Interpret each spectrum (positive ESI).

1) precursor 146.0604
72.0811 2
91.0543 4 C7H7+ (C2HNO lost)
100.1121 23
101.1155 3
105.9539 2
118.0653 100 C8H8N+ (CO lost)
119.0686 9
122.0194 3
123.9646 12
146.0603 49 precursor
Interpretation: Ion formula C9H8NO+; adduct and structure open. Class: Indoles and derivatives. Retention 173 s.

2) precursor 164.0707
55.0548 9 C4H7+
57.0704 20
89.0598 21
91.0543 11 C7H7+ (C2H3NO2 lost)
93.0700 6 C7H9+ (C2HNO2 lost)
100.0245 5
116.9665 5
119.0858 44
120.0812 12 C8H10N+ (CO2 lost)
123.0807 8
136.0761 100 C8H10NO+ (CO lost)
137.0795 9
137.0964 12
139.9829 12
140.0302 4
141.9793 5
147.0808 5
164.0707 36 precursor
Interpretation: Ion formula C9H10NO2+; adduct and structure open. Retention 162 s.
Ranked candidates for C9H11NO3 [M+H-H2O]+: Tyrosine, NC(Cc1ccc(O)cc1)C(=O)O, p=0.15; not listed, p=0.85

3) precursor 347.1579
70.0653 2 C4H8N+
86.0965 7 C5H12N+
89.0597 5 C4H9O2+
91.8891 4
93.0702 2 C7H9+
97.0650 2 C6H9O+
109.0650 3 C7H9O+
133.0649 3 C9H9O+
133.0867 2 C6H13O3+
148.0735 7 C7H11NNaO+
149.0601 4 C9H9O2+
149.0970 2 C10H13O+
204.0634 40 C9H11NNaO3+
205.0667 5
224.1287 3 C12H18NO3+
253.0712 2
307.1205 2
347.1578 100 precursor
Interpretation: Ion formula C16H24N2NaO5+; adduct and structure open. This ion alone may not settle the call. Retention 175 s.

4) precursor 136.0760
55.0183 4 C3H3O+ (C5H7N lost)
67.0547 5 C5H7+ (C3H3NO lost)
81.0701 11 C6H9+ (C2HNO lost)
91.0542 56 C7H7+ (CH3NO lost)
93.0700 8 C7H9+ (HNCO lost)
95.0857 20
96.1037 5
107.0857 8
109.1015 8
109.9587 5
114.9712 5
118.0655 15 C8H8N+ (H2O lost)
128.9512 13
136.0761 100 precursor
Interpretation: Ion formula C8H10NO+; adduct and structure open. Retention 198 s.

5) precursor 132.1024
69.0702 5 C5H9+ (CH5NO2 lost)
72.0811 9 C4H10N+ (C2H4O2 lost)
72.9374 18
86.0601 3
86.0965 100 C5H12N+ (CH2O2 lost)
87.0999 5
88.0043 6
88.0216 5
88.0757 5 C4H10NO+ (C2H4O lost)
90.9477 6
99.0033 6
105.0699 4
113.9639 10
114.0915 3
115.9642 4
122.0195 12
125.0027 4
132.1021 7 precursor
Interpretation: C6H14NO2+; most likely C6H13NO2 as [M+H]+. No structure assigned. Class: Carboxylic acids and derivatives. Retention 150 s.
Ranked candidates for C6H13NO2 [M+H]+: Leucine, CC(C)CC(N)C(=O)O, p=0.28; Isoleucine, CCC(C)C(N)C(=O)O, p=0.12; Norleucine, CCCCC(N)C(=O)O, p=0.05; not listed, p=0.55

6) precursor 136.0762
55.8949 3
67.0546 4 C5H7+ (C3H3NO lost)
79.0543 3 C6H7+ (C2H3NO lost)
81.0701 15 C6H9+ (C2HNO lost)
91.0542 48 C7H7+ (CH3NO lost)
92.0576 5
93.0699 10 C7H9+ (HNCO lost)
95.0492 6 C6H7O+ (C2H3N lost)
95.0856 18
107.0856 11
108.0809 4 C7H10N+ (CO lost)
109.1014 6
110.0602 5 C6H8NO+ (C2H2 lost)
118.0653 7 C8H8N+ (H2O lost)
119.0858 5
126.0555 4
128.9510 9
136.0761 100 precursor
Interpretation: Ion formula C8H10NO+; adduct and structure open. Retention 174 s.

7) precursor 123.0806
56.9653 13
67.0546 4 C5H7+ (C3H4O lost)
70.0129 12
79.0181 57 C5H3O+ (C3H8 lost)
79.0544 3 C6H7+ (C2H4O lost)
80.0497 4
81.0701 6 C6H9+ (C2H2O lost)
82.0138 2
83.0605 2
88.0232 21
95.0492 6 C6H7O+ (C2H4 lost)
95.0856 3 C7H11+ (CO lost)
96.0444 5
97.0285 2
100.0244 12
105.0336 2
112.0393 2
123.0806 100 precursor
Interpretation: C8H11O+; most likely C8H10O as [M+H]+. No structure assigned. Retention 177 s.

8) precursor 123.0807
56.9653 13
67.0546 4 C5H7+ (C3H4O lost)
70.0129 11
79.0181 49 C5H3O+ (C3H8 lost)
79.0544 2
80.0497 2
81.0700 6 C6H9+ (C2H2O lost)
82.0140 2
83.0606 3
84.0445 2
88.0233 23
95.0492 6 C6H7O+ (C2H4 lost)
95.0856 3 C7H11+ (CO lost)
96.0444 5
100.0244 8
105.0700 4 C8H9+ (H2O lost)
107.0605 2
123.0807 100 precursor
Interpretation: C8H11O+; most likely C8H10O as [M+H]+. No structure assigned. Retention 188 s.

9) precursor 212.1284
55.0547 13 C4H7+
69.0702 7 C5H9+
72.0811 6 C4H10N+
83.0857 13 C6H11+
88.0758 21 C4H10NO+
93.0700 9 C7H9+
97.0649 7 C6H9O+
97.1013 11 C7H13+
107.0856 8 C8H11+
124.1123 14 C8H14N+ (C3H4O3 lost)
126.0913 15 C7H12NO+ (C4H6O2 lost)
135.1171 7 C10H15+ (CH3NO3 lost)
138.1282 20 C9H16N+ (C2H2O3 lost)
152.1071 15 C9H14NO+ (C2H4O2 lost)
166.1228 22 C10H16NO+ (CH2O2 lost)
194.1180 100 C11H16NO2+ (H2O lost)
195.1215 18
212.1282 11 precursor
Interpretation: C11H18NO3+; most likely C11H17NO3 as [M+H]+. No structure assigned. Retention 172 s.

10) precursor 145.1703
55.0547 2
58.0656 3
62.9294 6
64.9277 3
72.0811 8 C4H10N+ (C4H11N lost)
84.9598 12
86.0966 2
100.0758 5
100.1121 100 C6H14N+ (C2H7N lost)
101.1156 6
103.9557 9
105.9539 4
115.1187 3
118.0652 6
121.9664 43
122.0195 29
123.9646 16
128.0709 4
Interpretation: C8H21N2+; most likely C8H20N2 as [M+H]+. No structure assigned. Class: Organonitrogen compounds. Retention 186 s.
Ranked candidates for C8H20N2 [M+H]+: N,N'-diethylbutane-1,4-diamine, CCNCCCCNCC, p=0.17; not listed, p=0.83

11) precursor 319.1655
124.0760 4 C7H10NO+
148.0760 92 C9H10NO+
149.0791 10
166.0864 100 C9H12NO2+
167.0897 11
176.0710 4
194.0817 56 C10H12NO3+
195.0852 5
196.0973 11 C10H14NO3+
231.1494 4 C14H19N2O+ (C3H4O3 lost)
239.0704 4
256.0967 5 C15H14NO3+ (C2H9NO lost)
259.1445 4
273.1598 31 C16H21N2O2+ (CH2O2 lost)
274.1636 8
291.1706 4
301.1548 15 C17H21N2O3+ (H2O lost)
319.1660 4 precursor
Interpretation: C17H23N2O4+; most likely C17H22N2O4 as [M+H]+. No structure assigned. Retention 192 s.

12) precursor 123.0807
56.9653 18
70.0129 26
79.0181 100 C5H3O+ (C3H8 lost)
80.0497 3
81.0145 2
81.0701 4
83.0605 2
84.0445 2
88.0232 44
95.0494 5 C6H7O+ (C2H4 lost)
95.0855 4
96.0444 5
100.0244 8
105.0700 3
118.0352 2
123.0807 89 precursor
Interpretation: C8H11O+; most likely C8H10O as [M+H]+. No structure assigned. Retention 166 s.

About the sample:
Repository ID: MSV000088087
